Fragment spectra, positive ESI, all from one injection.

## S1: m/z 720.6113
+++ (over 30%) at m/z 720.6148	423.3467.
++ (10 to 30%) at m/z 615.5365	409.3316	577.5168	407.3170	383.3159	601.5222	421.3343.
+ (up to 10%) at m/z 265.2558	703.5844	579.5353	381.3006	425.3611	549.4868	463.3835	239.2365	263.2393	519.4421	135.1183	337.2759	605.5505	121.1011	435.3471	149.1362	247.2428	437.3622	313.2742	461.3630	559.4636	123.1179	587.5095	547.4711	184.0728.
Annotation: Ion formula C44H82NO6+; adduct and structure open. It comes off at 8.8 min.
Peak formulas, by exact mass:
121.1011: C9H13+
123.1179: C9H15+
239.2365: C16H31O+
247.2428: C18H31+
313.2742: C19H37O3+
337.2759: C21H37O3+
381.3006: C23H41O4+
383.3159: C23H43O4+
407.3170: C25H43O4+
409.3316: C25H45O4+
423.3467: C26H47O4+
425.3611: C26H49O4+
435.3471: C27H47O4+
437.3622: C27H49O4+
461.3630: C29H49O4+
519.4421: C33H59O4+
547.4711: C35H63O4+ (loss of C9H19NO2)
549.4868: C35H65O4+ (loss of C9H17NO2)
577.5168: C37H69O4+ (loss of C7H13NO2)
579.5353: C37H71O4+ (loss of C7H11NO2)
605.5505: C39H73O4+ (loss of C5H9NO2)
615.5365: C40H71O4+ (loss of C4H11NO2)
703.5844: C44H79O6+ (loss of NH3)
720.6148: C44H82NO6+ precursor

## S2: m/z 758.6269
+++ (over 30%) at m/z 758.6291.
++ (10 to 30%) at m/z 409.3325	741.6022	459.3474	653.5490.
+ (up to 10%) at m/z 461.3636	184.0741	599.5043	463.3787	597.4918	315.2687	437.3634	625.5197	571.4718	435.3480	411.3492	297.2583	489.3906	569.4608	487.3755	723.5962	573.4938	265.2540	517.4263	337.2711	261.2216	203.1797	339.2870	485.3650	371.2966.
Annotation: Lipid: TG 44:5 (C47H80O6, [M+NH4]+). It comes off at 8.8 min.
Peak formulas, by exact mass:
203.1797: C15H23+
261.2216: C18H29O+
265.2540: C18H33O+
297.2583: C22H33+
315.2687: C22H35O+
371.2966: C25H39O2+
409.3325: C25H45O4+
411.3492: C25H47O4+
435.3480: C27H47O4+
437.3634: C27H49O4+
459.3474: C29H47O4+
461.3636: C29H49O4+
463.3787: C29H51O4+
485.3650: C31H49O4+
517.4263: C33H57O4+
571.4718: C37H63O4+ (loss of C10H21NO2)
597.4918: C39H65O4+ (loss of C8H19NO2)
599.5043: C39H67O4+ (loss of C8H17NO2)
625.5197: C41H69O4+ (loss of C6H15NO2)
653.5490: C43H73O4+ (loss of C4H11NO2)
723.5962: C47H79O5+ (loss of H2O + NH3)
741.6022: C47H81O6+ (loss of NH3)
758.6291: C47H84NO6+ precursor

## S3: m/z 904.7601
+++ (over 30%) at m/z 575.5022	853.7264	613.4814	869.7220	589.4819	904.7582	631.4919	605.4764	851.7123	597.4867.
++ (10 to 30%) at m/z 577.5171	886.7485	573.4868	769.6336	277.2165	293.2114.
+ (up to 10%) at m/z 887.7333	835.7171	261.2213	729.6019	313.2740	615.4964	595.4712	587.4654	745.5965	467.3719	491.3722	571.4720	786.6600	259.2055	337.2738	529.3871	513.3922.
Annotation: Ion formula C55H102NO8+; adduct and structure open. It comes off at 9.0 min.
Peak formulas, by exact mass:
259.2055: C18H27O+
261.2213: C18H29O+
277.2165: C18H29O2+
293.2114: C18H29O3+
313.2740: C19H37O3+
337.2738: C21H37O3+
467.3719: C28H51O5+
491.3722: C30H51O5+
571.4720: C37H63O4+
573.4868: C37H65O4+
575.5022: C37H67O4+
577.5171: C37H69O4+
587.4654: C37H63O5+
589.4819: C37H65O5+
605.4764: C37H65O6+
615.4964: C39H67O5+
631.4919: C39H67O6+
729.6019: C46H81O6+ (loss of C9H21NO2)
745.5965: C46H81O7+ (loss of C9H21NO)
786.6600: C49H88NO6+ (loss of C6H14O2)
851.7123: C55H95O6+ (loss of 2 H2O + NH3)
869.7220: C55H97O7+ (loss of H2O + NH3)
886.7485: C55H100NO7+ (loss of H2O)
887.7333: C55H99O8+ (loss of NH3)
904.7582: C55H102NO8+ precursor

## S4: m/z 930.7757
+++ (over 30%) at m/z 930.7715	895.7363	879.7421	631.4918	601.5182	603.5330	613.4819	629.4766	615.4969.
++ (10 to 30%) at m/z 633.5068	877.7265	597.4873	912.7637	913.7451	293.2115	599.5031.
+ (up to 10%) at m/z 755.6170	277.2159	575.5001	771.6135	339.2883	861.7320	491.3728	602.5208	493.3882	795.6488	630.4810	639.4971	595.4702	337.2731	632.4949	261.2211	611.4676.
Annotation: Ion formula C57H104NO8+; adduct and structure open. It comes off at 9.1 min.
Peak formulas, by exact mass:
261.2211: C18H29O+
277.2159: C18H29O2+
293.2115: C18H29O3+
337.2731: C21H37O3+
339.2883: C21H39O3+
491.3728: C30H51O5+
493.3882: C30H53O5+
597.4873: C39H65O4+
599.5031: C39H67O4+
601.5182: C39H69O4+
603.5330: C39H71O4+
613.4819: C39H65O5+
615.4969: C39H67O5+
629.4766: C39H65O6+
631.4918: C39H67O6+
633.5068: C39H69O6+
755.6170: C48H83O6+ (loss of C9H21NO2)
771.6135: C48H83O7+ (loss of C9H21NO)
877.7265: C57H97O6+ (loss of 2 H2O + NH3)
895.7363: C57H99O7+ (loss of H2O + NH3)
912.7637: C57H102NO7+ (loss of H2O)
930.7715: C57H104NO8+ precursor

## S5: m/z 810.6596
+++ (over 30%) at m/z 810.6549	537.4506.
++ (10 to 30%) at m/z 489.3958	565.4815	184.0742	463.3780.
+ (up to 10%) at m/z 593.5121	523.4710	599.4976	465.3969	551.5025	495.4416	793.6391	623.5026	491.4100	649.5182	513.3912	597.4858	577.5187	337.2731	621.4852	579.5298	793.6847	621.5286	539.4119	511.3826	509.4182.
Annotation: The ion is best explained as C51H88NO6+. It comes off at 9.1 min.
Peak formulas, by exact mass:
184.0742: C9H12O4+•
337.2731: C21H37O3+
463.3780: C29H51O4+
489.3958: C31H53O4+
491.4100: C31H55O4+
495.4416: C31H59O4+
509.4182: C31H57O5+
523.4710: C33H63O4+
537.4506: C33H61O5+
539.4119: C35H55O4+
551.5025: C35H67O4+
565.4815: C35H65O5+
577.5187: C37H69O4+
593.5121: C37H69O5+
597.4858: C39H65O4+
621.4852: C41H65O4+ (loss of C10H23NO2)
623.5026: C41H67O4+ (loss of C10H21NO2)
649.5182: C43H69O4+ (loss of C8H19NO2)
793.6391: C51H85O6+ (loss of NH3)
810.6549: C51H88NO6+ precursor

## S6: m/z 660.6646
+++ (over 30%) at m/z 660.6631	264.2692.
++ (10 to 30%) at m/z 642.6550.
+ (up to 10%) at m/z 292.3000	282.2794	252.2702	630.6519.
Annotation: Fragments are those of a ceramide. Mass fits Cer 18:1;O2/26:0, C44H87NO3, as [M+H-H2O]+. Double-bond positions are not determined. It comes off at 9.3 min.
Peak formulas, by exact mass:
252.2702: C17H34N+
264.2692: C18H34N+
282.2794: C18H36NO+
292.3000: C20H38N+
642.6550: C44H84NO+ (loss of H2O)
660.6631: C44H86NO2+ precursor

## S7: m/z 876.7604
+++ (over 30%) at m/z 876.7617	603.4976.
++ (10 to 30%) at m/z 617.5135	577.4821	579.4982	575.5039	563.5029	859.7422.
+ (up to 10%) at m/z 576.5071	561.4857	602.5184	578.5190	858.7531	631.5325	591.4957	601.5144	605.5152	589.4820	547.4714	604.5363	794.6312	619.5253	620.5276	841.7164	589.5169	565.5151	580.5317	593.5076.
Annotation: Ion formula C54H102NO7+; adduct and structure open. Likely class: Glycerolipids. It comes off at 9.4 min.
Peak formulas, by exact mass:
547.4714: C35H63O4+
561.4857: C36H65O4+
563.5029: C36H67O4+
575.5039: C37H67O4+
577.4821: C36H65O5+
579.4982: C36H67O5+
580.5317: C36H70NO4+
589.4820: C37H65O5+
589.5169: C38H69O4+
602.5184: C38H68NO4+
603.4976: C38H67O5+
605.5152: C38H69O5+
617.5135: C39H69O5+
620.5276: C38H70NO5+
631.5325: C40H71O5+
858.7531: C54H100NO6+ (loss of H2O)
859.7422: C54H99O7+ (loss of NH3)
876.7617: C54H102NO7+ precursor

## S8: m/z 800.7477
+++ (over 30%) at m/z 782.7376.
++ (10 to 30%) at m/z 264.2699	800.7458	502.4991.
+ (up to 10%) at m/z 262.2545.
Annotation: Ion C52H98NO4+, likely [M+H]+ of C52H97NO4; structure open. It comes off at 9.4 min.
Structure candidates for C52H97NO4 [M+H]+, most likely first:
CCCCCC=CCC=CCCCCCCCC(=O)OCC(NC(=O)CCCCCCCCCCCCCCC)C(O)C=CCCCCCCCCCCCCC (in silico) 18%
none of these 82%
Peak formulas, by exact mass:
262.2545: C18H32N+
264.2699: C18H34N+
502.4991: C34H64NO+
782.7376: C52H96NO3+ (loss of H2O)
800.7458: C52H98NO4+ precursor

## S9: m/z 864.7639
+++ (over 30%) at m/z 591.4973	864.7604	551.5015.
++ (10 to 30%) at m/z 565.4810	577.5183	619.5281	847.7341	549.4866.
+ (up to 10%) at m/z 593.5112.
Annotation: C53H98O7, [M+NH4]+: TG 50:2;O or an isomer (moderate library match). It comes off at 9.5 min.
Peak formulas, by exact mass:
549.4866: C35H65O4+
551.5015: C35H67O4+
591.4973: C37H67O5+
864.7604: C53H102NO7+ precursor

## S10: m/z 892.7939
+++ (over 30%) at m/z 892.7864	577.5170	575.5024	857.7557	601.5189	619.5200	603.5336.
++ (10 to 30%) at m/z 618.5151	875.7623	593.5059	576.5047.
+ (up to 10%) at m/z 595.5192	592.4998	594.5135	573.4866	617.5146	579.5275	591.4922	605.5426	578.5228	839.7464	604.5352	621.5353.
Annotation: Not annotated. It comes off at 9.5 min.

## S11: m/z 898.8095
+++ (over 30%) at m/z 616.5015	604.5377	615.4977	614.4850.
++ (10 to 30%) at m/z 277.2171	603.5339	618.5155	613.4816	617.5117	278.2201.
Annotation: No confident match or formula. It comes off at 9.5 min.

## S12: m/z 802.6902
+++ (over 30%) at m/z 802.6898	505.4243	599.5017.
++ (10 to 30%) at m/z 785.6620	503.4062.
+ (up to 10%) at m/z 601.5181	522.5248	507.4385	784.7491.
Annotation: [M+NH4]+ of TG 47:4, C50H88O6 (rule-based lipid annotation). It comes off at 9.5 min.
Peak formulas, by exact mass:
505.4243: C32H57O4+
522.5248: C34H68NO2+
599.5017: C39H67O4+
601.5181: C39H69O4+
802.6898: C50H92NO6+ precursor

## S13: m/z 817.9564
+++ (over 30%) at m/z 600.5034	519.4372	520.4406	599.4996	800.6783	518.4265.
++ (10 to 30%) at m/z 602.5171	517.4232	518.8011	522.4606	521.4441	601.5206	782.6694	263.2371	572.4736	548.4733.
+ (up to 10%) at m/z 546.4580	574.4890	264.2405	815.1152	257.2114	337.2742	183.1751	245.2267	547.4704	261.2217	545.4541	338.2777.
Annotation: Unknown. It comes off at 9.7 min.

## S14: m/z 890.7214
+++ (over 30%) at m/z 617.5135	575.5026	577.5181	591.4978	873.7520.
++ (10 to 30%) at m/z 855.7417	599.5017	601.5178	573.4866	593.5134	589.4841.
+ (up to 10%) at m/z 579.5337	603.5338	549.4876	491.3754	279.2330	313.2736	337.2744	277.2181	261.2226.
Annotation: Best ion formula, uncertain: C57H96NO6+. It comes off at 9.7 min.
Peak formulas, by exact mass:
261.2226: C18H29O+
277.2181: C18H29O2+
279.2330: C18H31O2+
313.2736: C19H37O3+
337.2744: C21H37O3+
491.3754: C30H51O5+
549.4876: C35H65O4+
573.4866: C37H65O4+
575.5026: C37H67O4+
577.5181: C37H69O4+
579.5337: C37H71O4+
589.4841: C37H65O5+
591.4978: C37H67O5+
593.5134: C37H69O5+
599.5017: C39H67O4+
601.5178: C39H69O4+
603.5338: C39H71O4+
617.5135: C39H69O5+

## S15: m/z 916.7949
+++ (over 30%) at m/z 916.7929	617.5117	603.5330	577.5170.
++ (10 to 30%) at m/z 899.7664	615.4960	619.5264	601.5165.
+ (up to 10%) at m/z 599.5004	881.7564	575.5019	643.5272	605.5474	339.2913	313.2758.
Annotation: Ion C57H106NO7+, likely [M+NH4]+ of C57H102O7; structure open. It comes off at 9.8 min.
Peak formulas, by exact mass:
313.2758: C19H37O3+
339.2913: C21H39O3+
575.5019: C37H67O4+
577.5170: C37H69O4+
603.5330: C39H71O4+
615.4960: C39H67O5+
617.5117: C39H69O5+
643.5272: C41H71O5+
881.7564: C57H101O6+ (loss of H2O + NH3)
899.7664: C57H103O7+ (loss of NH3)
916.7929: C57H106NO7+ precursor

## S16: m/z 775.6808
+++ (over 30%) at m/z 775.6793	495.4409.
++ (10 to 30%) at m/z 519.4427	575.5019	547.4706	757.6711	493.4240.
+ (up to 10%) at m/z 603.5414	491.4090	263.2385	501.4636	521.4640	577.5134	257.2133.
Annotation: Ion C49H91O6+, likely [M+H]+ of C49H90O6; structure open. It comes off at 9.9 min.
Peak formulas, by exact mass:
263.2385: C18H31O+
491.4090: C31H55O4+
493.4240: C31H57O4+
495.4409: C31H59O4+
519.4427: C33H59O4+
547.4706: C35H63O4+
575.5019: C37H67O4+
757.6711: C49H89O5+ (loss of H2O)
775.6793: C49H91O6+ precursor

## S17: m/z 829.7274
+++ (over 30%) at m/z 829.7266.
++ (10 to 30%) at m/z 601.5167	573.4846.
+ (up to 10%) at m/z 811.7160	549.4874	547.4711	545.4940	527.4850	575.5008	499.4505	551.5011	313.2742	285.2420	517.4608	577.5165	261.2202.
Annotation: Ion C53H97O6+, likely [M+H]+ of C53H96O6; structure open. Likely class: Glycerolipids. It comes off at 10.1 min.
Peak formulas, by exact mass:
261.2202: C18H29O+
285.2420: C17H33O3+
313.2742: C19H37O3+
499.4505: C34H59O2+
517.4608: C34H61O3+
527.4850: C36H63O2+
545.4940: C36H65O3+
547.4711: C35H63O4+
549.4874: C35H65O4+
601.5167: C39H69O4+
811.7160: C53H95O5+ (loss of H2O)
829.7266: C53H97O6+ precursor

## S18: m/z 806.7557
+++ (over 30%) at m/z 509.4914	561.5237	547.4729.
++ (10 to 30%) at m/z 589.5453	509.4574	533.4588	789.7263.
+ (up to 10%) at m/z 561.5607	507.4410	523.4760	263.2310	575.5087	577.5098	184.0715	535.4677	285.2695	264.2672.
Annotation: Ion formula C51H100NO5+; adduct and structure open. Likely class: Glycerolipids. It comes off at 10.5 min.
Peak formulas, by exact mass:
507.4410: C32H59O4+
509.4574: C32H61O4+
509.4914: C33H65O3+
561.5237: C37H69O3+
561.5607: C38H73O2+
589.5453: C38H71NO3+•

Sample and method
Species named by the depositors: Homo sapiens/Rattus norvegicus
Sample: method: QTOF positive mode
Project: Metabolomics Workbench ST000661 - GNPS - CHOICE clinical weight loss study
